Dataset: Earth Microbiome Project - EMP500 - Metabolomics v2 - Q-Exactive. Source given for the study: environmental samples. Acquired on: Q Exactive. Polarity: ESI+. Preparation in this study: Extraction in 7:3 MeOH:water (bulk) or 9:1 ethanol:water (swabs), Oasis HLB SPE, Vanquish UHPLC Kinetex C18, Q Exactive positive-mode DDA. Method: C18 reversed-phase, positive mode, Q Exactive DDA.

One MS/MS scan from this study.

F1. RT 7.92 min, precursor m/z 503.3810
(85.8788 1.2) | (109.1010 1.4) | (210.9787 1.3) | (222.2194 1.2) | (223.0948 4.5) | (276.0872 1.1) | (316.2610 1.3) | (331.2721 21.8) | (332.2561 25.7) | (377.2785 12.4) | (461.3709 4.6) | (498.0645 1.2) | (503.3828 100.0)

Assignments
F1 (503.3810): The ion is C28H52N2NaO4+. This ion alone may not settle the call.
Peak formulas, by exact mass: 109.1010: C8H13+; 222.2194: C13H29NNa+; 223.0948: C10H16NaO4+; 316.2610: C19H35NNaO+ (loss of C9H17NO3); 331.2721: C19H36N2NaO+ (loss of C9H16O3); 332.2561: C19H35NNaO2+ (loss of C9H17NO2); 377.2785: C20H38N2NaO3+ (loss of C8H14O); 461.3709: C26H50N2NaO3+ (loss of C2H2O); 503.3828: precursor
